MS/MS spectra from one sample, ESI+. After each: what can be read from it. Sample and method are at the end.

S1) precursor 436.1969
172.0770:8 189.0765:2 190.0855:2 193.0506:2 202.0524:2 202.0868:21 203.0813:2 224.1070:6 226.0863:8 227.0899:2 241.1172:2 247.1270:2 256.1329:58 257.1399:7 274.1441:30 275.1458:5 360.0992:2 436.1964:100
Ion C22H30NO8+, likely [M+H]+ of C22H29NO8; structure open. Class: Quinolines and derivatives. It comes off at 98 s.
Assigned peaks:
  436.1964: C22H30NO8+ (precursor)
  274.1441: C16H20NO3+
  256.1329: C16H18NO2+
  226.0863: C14H12NO2+
  224.1070: C15H14NO+
  202.0868: C12H12NO2+

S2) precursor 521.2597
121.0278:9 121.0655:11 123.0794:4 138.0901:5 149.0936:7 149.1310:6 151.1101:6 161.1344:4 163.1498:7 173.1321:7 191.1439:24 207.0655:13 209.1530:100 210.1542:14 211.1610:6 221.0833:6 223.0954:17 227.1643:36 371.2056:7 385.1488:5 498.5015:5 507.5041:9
Ion C24H41O12+, likely [M+H]+ of C24H40O12; structure open. Class: Fatty Acyls. It comes off at 124 s.
Assigned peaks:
  371.2056: C19H31O7+
  227.1643: C13H23O3+
  223.0954: C12H15O4+
  209.1530: C13H21O2+
  207.0655: C11H11O4+
  191.1439: C13H19O+
  173.1321: C13H17+
  151.1101: C10H15O+
  149.1310: C11H17+
  123.0794: C8H11O+
  121.0655: C8H9O+
  121.0278: C7H5O2+

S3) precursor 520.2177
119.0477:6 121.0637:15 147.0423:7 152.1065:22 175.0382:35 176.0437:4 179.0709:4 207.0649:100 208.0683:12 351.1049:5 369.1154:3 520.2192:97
Ion C26H34NO10+, likely [M+H]+ of C26H33NO10; structure open. Class: Cinnamic acids and derivatives. It comes off at 134 s.
Chance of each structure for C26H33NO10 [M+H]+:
  CNCCc1ccc(OC2OC(COC(=O)C=Cc3cc(OC)c(O)c(OC)c3)C(O)C(O)C2O)cc1 (in silico) (0.21)
  other (0.79)
Assigned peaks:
  520.2192: C26H34NO10+ (precursor)
  351.1049: C17H19O8+
  207.0649: C11H11O4+
  175.0382: C10H7O3+
  152.1065: C9H14NO+
  147.0423: C9H7O2+
  121.0637: C8H9O+
  119.0477: C8H7O+

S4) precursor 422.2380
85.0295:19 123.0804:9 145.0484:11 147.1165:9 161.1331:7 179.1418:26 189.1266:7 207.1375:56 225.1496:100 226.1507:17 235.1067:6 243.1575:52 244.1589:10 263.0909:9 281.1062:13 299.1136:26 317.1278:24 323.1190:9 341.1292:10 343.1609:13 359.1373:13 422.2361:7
Ion formula C19H36NO9+; adduct and structure open. It comes off at 134 s.
Assigned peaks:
  422.2361: C19H36NO9+ (precursor)
  243.1575: C13H23O4+
  207.1375: C13H19O2+
  189.1266: C13H17O+
  179.1418: C12H19O+
  161.1331: C12H17+
  147.1165: C11H15+
  145.0484: C6H9O4+
  123.0804: C8H11O+

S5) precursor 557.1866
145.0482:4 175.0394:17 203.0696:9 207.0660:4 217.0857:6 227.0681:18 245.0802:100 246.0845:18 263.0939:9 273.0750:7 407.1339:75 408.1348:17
Ion C25H33O14+, likely [M+H]+ of C25H32O14; structure open. Class: Coumarins and derivatives. It comes off at 138 s.
Chance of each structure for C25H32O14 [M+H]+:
  CC1(C)Oc2ccc3ccc(=O)oc3c2C(OC2OCC(O)C(O)C2O)C1OC1OC(CO)C(O)C(O)C1O (in silico) (0.09)
  CC1(C)Oc2ccc3ccc(=O)oc3c2C(O)C1OC1OC(COC2OCC(O)(CO)C2O)C(O)C(O)C1O (0.07)
  CC(C)(OC1OC(COC2OCC(O)(CO)C2O)C(O)C(O)C1O)C1Oc2ccc3ccc(=O)oc3c2C1O (0.05)
  other (0.79)
Assigned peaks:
  273.0750: C15H13O5+
  245.0802: C14H13O4+
  227.0681: C14H11O3+
  217.0857: C13H13O3+
  207.0660: C11H11O4+
  203.0696: C12H11O3+
  175.0394: C10H7O3+

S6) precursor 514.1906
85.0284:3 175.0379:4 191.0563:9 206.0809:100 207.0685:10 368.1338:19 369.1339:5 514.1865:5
Ion C23H32NO12+, likely [M+H]+ of C23H31NO12; structure open. Class: Quinolines and derivatives. It comes off at 146 s.
Chance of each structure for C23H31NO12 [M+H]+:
  COc1cc(=O)n(C)c2c(OC3OC(COC4OC(C)C(O)C(O)C4O)C(O)C(O)C3O)cccc12 (in silico) (0.14)
  other (0.86)
Assigned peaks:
  514.1865: C23H32NO12+ (precursor)
  369.1339: C21H21O6+
  368.1338: C17H22NO8+
  206.0809: C11H12NO3+

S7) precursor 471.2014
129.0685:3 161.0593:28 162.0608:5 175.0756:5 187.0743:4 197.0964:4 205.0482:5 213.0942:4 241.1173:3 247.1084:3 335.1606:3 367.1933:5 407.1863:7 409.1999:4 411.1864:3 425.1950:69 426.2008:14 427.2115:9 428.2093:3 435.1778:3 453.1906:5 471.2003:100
Formula C26H30O8, ion [M+H]+. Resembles Limonin (CC1(C)OC2CC(=O)OCC23C1CC(=O)C1(C)C3CCC2(C)C(c3ccoc3)OC(=O)C3OC321) but not peak for peak; possibly an isomer. Compound class: Lipids and lipid-like molecules > Prenol lipids. It comes off at 153 s.
Assigned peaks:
  471.2003: C26H31O8+ (precursor)
  453.1906: C26H29O7+ (H2O lost)
  435.1778: C26H27O6+ (2 H2O lost)
  427.2115: C25H31O6+ (CO2 lost)
  425.1950: C25H29O6+ (CH2O2 lost)
  409.1999: C25H29O5+ (CH2O3 lost)
  407.1863: C25H27O5+ (CH2O2 + H2O lost)
  213.0942: C7H17O7+
  205.0482: C11H9O4+
  197.0964: C14H13O+
  187.0743: C12H11O2+
  175.0756: C11H11O2+
  161.0593: C10H9O2+

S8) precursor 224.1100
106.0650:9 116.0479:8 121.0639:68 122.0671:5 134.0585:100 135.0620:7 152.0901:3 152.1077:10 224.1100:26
Ion formula C12H18NOS+; adduct and structure open. It comes off at 158 s.
Chance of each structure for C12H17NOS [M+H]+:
  S-butyl 2-(methylamino)benzenecarbothioate, CCCCSC(=O)c1ccccc1NC (0.12)
  other (0.88)
Assigned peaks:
  224.1100: C12H18NOS+ (precursor)
  152.1077: C9H14NO+ (C3H4S lost)
  134.0585: C8H8NO+ (C4H10S lost)
  121.0639: C8H9O+
  116.0479: C8H6N+
  106.0650: C7H8N+

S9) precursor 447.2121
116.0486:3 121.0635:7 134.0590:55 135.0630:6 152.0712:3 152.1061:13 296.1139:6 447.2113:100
Ion C23H31N2O7+, likely [M+H]+ of C23H30N2O7; structure open. Class: Benzene and substituted derivatives. It comes off at 159 s.
Chance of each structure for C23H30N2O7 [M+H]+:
  CNCCc1ccc(OC2OC(COC(=O)c3ccccc3NC)C(O)C(O)C2O)cc1 (in silico) (0.18)
  other (0.82)
Assigned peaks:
  447.2113: C23H31N2O7+ (precursor)
  152.1061: C9H14NO+
  152.0712: C8H10NO2+
  134.0590: C8H8NO+
  121.0635: C8H9O+
  116.0486: C8H6N+

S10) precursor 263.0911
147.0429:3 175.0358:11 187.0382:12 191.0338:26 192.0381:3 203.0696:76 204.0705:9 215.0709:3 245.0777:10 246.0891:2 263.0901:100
Ion C14H15O5+, likely [M+H]+ of C14H14O5; structure open. Class: Coumarins and derivatives. It comes off at 162 s.
Chance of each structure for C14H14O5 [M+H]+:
  Khellactone, CC1(C)Oc2ccc3ccc(=O)oc3c2C(O)C1O (0.30)
  CC1(C)Oc2c(ccc3ccc(=O)oc23)C(O)C1O (0.13)
  CC1(C)Oc2cc3oc(=O)ccc3cc2C(O)C1O (0.06)
  CC1(C)Oc2ccc3c(=O)ccoc3c2C(O)C1O (0.05)
  other (0.46)
Assigned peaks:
  263.0901: C14H15O5+ (precursor)
  245.0777: C14H13O4+ (H2O lost)
  215.0709: C13H11O3+ (CH4O2 lost)
  203.0696: C12H11O3+ (C2H4O2 lost)
  191.0338: C10H7O4+ (C4H8O lost)
  187.0382: C11H7O3+ (C3H8O2 lost)

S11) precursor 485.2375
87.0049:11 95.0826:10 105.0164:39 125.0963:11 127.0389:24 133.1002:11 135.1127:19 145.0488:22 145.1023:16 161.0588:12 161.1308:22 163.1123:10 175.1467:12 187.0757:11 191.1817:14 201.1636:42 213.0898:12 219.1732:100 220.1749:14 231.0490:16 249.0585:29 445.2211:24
Ion formula C24H37O10+; adduct and structure open. Class: Prenol lipids. It comes off at 164 s.
Assigned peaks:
  249.0585: C9H13O8+
  231.0490: C9H11O7+
  219.1732: C15H23O+
  213.0898: C14H13O2+
  201.1636: C15H21+
  187.0757: C12H11O2+
  175.1467: C13H19+
  163.1123: C11H15O+
  161.1308: C12H17+
  161.0588: C10H9O2+
  145.0488: C6H9O4+
  133.1002: C10H13+
  127.0389: C6H7O3+
  125.0963: C8H13O+
  105.0164: C3H5O4+

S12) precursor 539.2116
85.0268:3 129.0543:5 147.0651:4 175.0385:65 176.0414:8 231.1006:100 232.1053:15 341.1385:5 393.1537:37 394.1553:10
Ion C26H35O12+, likely [M+H]+ of C26H34O12; structure open. Class: Coumarins and derivatives. It comes off at 170 s.
Chance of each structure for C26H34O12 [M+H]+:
  CC(C)=CCc1c(OC2OC(COC3OC(C)C(O)C(O)C3O)C(O)C(O)C2O)ccc2ccc(=O)oc12 (in silico) (0.18)
  other (0.82)
Assigned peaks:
  393.1537: C20H25O8+
  341.1385: C20H21O5+
  231.1006: C14H15O3+
  175.0385: C10H7O3+
  147.0651: C6H11O4+
  129.0543: C6H9O3+

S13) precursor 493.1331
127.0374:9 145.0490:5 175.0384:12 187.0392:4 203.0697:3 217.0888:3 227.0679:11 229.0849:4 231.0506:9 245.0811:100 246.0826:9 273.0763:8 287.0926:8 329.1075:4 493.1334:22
Ion formula C23H25O12+; adduct and structure open. Class: Coumarins and derivatives. It comes off at 172 s.
Assigned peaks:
  493.1334: C23H25O12+ (precursor)
  287.0926: C16H15O5+
  273.0763: C15H13O5+
  245.0811: C14H13O4+
  231.0506: C9H11O7+
  229.0849: C14H13O3+
  227.0679: C14H11O3+
  175.0384: C10H7O3+
  145.0490: C6H9O4+
  127.0374: C6H7O3+

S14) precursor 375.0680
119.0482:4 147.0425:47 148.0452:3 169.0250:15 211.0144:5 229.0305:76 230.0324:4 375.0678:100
Ion C16H16NaO9+, likely [M+Na]+ of C16H16O9; structure open. It comes off at 173 s.
Chance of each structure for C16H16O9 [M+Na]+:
  COC(=O)C(CC(=O)O)C(OC(=O)C=Cc1ccc(O)cc1)C(=O)O (in silico) (0.10)
  COC(=O)CC(C(=O)O)C(OC(=O)C=Cc1ccc(O)cc1)C(=O)O (0.09)
  other (0.81)
Assigned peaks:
  375.0678: C16H16NaO9+ (precursor)
  229.0305: C7H10NaO7+
  169.0250: C9H6NaO2+
  147.0425: C9H7O2+
  119.0482: C8H7O+

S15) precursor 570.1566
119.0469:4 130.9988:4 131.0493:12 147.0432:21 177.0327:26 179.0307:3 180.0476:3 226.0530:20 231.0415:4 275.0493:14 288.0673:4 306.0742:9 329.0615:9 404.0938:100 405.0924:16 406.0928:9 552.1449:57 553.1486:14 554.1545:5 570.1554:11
Best formula C22H22F3N7O8 as [M+H]+; not identified further. It comes off at 205 s.
Assigned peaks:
  570.1554: C22H23F3N7O8+ (precursor)
  552.1449: C22H21F3N7O7+ (H2O lost)

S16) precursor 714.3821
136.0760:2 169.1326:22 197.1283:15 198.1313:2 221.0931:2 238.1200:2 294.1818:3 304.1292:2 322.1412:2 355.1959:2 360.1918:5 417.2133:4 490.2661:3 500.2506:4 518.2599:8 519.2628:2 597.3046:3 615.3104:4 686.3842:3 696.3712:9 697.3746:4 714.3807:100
Ion C35H52N7O9+, likely [M+H]+ of C35H51N7O9; structure open. Class: Carboxylic acids and derivatives. It comes off at 216 s.
Chance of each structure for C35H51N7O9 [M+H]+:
  CC(C)C1NC(=O)C2CCCN2C(=O)C(C(C)C)NC(=O)C2CCCN2C(=O)C(C(C)O)NC(=O)CNC(=O)C(Cc2ccc(O)cc2)NC1=O (in silico) (0.21)
  other (0.79)
Assigned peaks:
  714.3807: C35H52N7O9+ (precursor)
  696.3712: C35H50N7O8+ (H2O lost)
  686.3842: C34H52N7O8+ (CO lost)
  615.3104: C30H43N6O8+ (C5H9NO lost)
  500.2506: C25H34N5O6+
  197.1283: C10H17N2O2+
  169.1326: C9H17N2O+
  136.0760: C8H10NO+

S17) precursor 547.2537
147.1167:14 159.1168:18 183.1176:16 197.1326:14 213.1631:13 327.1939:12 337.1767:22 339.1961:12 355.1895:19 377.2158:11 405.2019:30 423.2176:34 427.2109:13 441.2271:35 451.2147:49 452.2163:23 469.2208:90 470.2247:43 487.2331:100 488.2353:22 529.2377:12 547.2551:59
Ion formula C29H39O10+; adduct and structure open. It comes off at 225 s.
Assigned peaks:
  547.2551: C29H39O10+ (precursor)
  529.2377: C29H37O9+ (H2O lost)
  487.2331: C27H35O8+ (C2H4O2 lost)
  469.2208: C27H33O7+ (C2H6O3 lost)
  441.2271: C26H33O6+
  427.2109: C25H31O6+
  405.2019: C26H29O4+
  377.2158: C18H33O8+
  355.1895: C22H27O4+
  339.1961: C22H27O3+
  337.1767: C22H25O3+
  327.1939: C21H27O3+
  213.1631: C16H21+
  197.1326: C15H17+
  159.1168: C12H15+
  147.1167: C11H15+

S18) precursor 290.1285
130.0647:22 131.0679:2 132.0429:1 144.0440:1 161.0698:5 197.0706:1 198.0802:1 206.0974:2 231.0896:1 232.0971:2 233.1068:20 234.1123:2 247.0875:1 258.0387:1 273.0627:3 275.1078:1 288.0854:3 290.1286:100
Ion C18H16N3O+, likely [M+H]+ of C18H15N3O; structure open. It comes off at 228 s.
Assigned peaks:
  290.1286: C18H16N3O+ (precursor)
  247.0875: C16H11N2O+ (C2H5N lost)
  233.1068: C16H13N2+ (C2H3NO lost)
  161.0698: C9H9N2O+
  144.0440: C9H6NO+
  132.0429: C8H6NO+
  130.0647: C9H8N+

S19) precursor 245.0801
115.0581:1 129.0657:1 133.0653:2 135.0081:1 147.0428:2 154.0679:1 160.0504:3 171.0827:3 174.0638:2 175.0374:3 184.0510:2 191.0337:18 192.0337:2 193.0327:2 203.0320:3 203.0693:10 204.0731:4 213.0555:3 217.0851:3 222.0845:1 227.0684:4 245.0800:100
Ion formula C14H13O4+; adduct and structure open. It comes off at 228 s.
Assigned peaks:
  245.0800: C14H13O4+ (precursor)
  227.0684: C14H11O3+ (H2O lost)
  217.0851: C13H13O3+ (CO lost)
  213.0555: C13H9O3+ (CH4O lost)
  203.0693: C12H11O3+ (C2H2O lost)
  203.0320: C11H7O4+ (C3H6 lost)
  191.0337: C10H7O4+ (C4H6 lost)
  175.0374: C10H7O3+ (C4H6O lost)
  147.0428: C9H7O2+ (C5H6O2 lost)
  133.0653: C9H9O+

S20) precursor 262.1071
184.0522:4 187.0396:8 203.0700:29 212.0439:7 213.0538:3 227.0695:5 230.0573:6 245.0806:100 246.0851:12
Ion formula C14H16NO4+; adduct and structure open. It comes off at 230 s.
Assigned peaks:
  245.0806: C14H13O4+ (NH3 lost)
  227.0695: C14H11O3+ (H2O + NH3 lost)
  203.0700: C12H11O3+ (C2H5NO lost)
  187.0396: C11H7O3+ (C3H9NO lost)

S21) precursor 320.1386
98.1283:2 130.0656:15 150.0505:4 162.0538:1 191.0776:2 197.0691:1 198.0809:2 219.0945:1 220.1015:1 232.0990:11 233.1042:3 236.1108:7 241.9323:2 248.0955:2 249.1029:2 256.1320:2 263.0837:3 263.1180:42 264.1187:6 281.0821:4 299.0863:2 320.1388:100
Ion C19H18N3O2+, likely [M+H]+ of C19H17N3O2; structure open. It comes off at 246 s.
Assigned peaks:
  320.1388: C19H18N3O2+ (precursor)
  263.1180: C17H15N2O+ (C2H3NO lost)
  249.1029: C16H13N2O+ (C3H5NO lost)
  130.0656: C9H8N+

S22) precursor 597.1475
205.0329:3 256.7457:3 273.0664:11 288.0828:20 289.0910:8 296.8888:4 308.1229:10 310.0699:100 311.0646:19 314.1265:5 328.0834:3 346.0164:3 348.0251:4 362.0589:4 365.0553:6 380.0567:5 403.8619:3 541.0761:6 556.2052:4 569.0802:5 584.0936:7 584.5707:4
Ion formula C30H26N2NaO10+; adduct and structure open. It comes off at 251 s.
Assigned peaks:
  308.1229: C17H19NNaO3+

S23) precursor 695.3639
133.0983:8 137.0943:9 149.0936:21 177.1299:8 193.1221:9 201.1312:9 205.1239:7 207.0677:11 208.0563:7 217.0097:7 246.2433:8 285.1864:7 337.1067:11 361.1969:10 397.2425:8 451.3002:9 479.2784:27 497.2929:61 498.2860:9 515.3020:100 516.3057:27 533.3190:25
Ion formula C36H55O13+; adduct and structure open. It comes off at 253 s.
Assigned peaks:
  497.2929: C23H45O11+
  397.2425: C18H37O9+
  361.1969: C21H29O5+
  337.1067: C20H17O5+
  193.1221: C12H17O2+
  137.0943: C9H13O+

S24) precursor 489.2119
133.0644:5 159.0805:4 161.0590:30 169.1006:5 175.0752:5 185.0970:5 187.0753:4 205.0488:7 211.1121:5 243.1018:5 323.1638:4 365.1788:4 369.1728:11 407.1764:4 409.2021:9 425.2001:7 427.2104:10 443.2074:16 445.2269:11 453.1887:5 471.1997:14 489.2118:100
Ion C26H33O9+, likely [M+H]+ of C26H32O9; structure open. It comes off at 258 s.
Chance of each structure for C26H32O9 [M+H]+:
  isolimonoic acid, CC1(C)OCC2(C(O)CC(=O)O)C1CC(=O)C1(C)C2CCC2(C)C(c3ccoc3)OC(=O)C3OC321 (0.08)
  Ichangin, CC(C)(O)C1CC(=O)C2(C)C(CCC3(C)C(c4ccoc4)OC(=O)C4OC432)C12COC(=O)CC2O (0.05)
  other (0.87)
Assigned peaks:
  489.2118: C26H33O9+ (precursor)
  471.1997: C26H31O8+ (H2O lost)
  453.1887: C26H29O7+ (2 H2O lost)
  443.2074: C25H31O7+ (CH2O2 lost)
  427.2104: C25H31O6+ (CH2O3 lost)
  409.2021: C25H29O5+ (CH4O4 lost)
  323.1638: C21H23O3+
  243.1018: C15H15O3+
  211.1121: C15H15O+
  205.0488: C11H9O4+
  187.0753: C12H11O2+
  175.0752: C11H11O2+
  169.1006: C13H13+
  161.0590: C10H9O2+
  159.0805: C11H11O+
  133.0644: C9H9O+

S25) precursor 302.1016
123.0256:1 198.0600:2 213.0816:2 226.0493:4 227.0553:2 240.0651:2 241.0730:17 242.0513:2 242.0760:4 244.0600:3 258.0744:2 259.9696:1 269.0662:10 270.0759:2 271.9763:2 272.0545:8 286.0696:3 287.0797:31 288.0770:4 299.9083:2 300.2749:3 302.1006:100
Level 3: related to the [M+H]+ ion of 2-hydroxy-1,3-dimethoxy-10-methylacridin-9-one, COc1cc2c(c(OC)c1O)c(=O)c1ccccc1n2C, with +O (+15.9949 Da). 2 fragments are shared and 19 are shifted. So [M+H]+ of C16H15NO5. The formula is firmer than the structure. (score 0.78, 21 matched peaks). It comes off at 261 s.
Assigned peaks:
  302.1006: C16H16NO5+ (precursor)
  286.0696: C15H12NO5+ (CH4 lost)
  272.0545: C14H10NO5+ (C2H6 lost)
  270.0759: C15H12NO4+ (CH4O lost)
  258.0744: C14H12NO4+ (C2H4O lost)
  244.0600: C13H10NO4+ (C3H6O lost)
  240.0651: C14H10NO3+ (C2H6O2 lost)
  226.0493: C13H8NO3+ (C3H8O2 lost)

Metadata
Organism: Citrus sinensis
Instrument: maXis 4G
Study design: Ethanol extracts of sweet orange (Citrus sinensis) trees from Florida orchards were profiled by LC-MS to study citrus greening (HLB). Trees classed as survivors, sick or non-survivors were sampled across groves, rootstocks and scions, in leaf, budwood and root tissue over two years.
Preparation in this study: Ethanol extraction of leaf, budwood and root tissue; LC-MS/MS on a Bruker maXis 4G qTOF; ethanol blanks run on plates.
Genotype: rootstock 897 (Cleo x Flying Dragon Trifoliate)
Setting: orchard grove
Health: Sick
Material: Roots
Disease rating: 4.5
Extract: ethanol
Strain: Ruby Red scion
Project: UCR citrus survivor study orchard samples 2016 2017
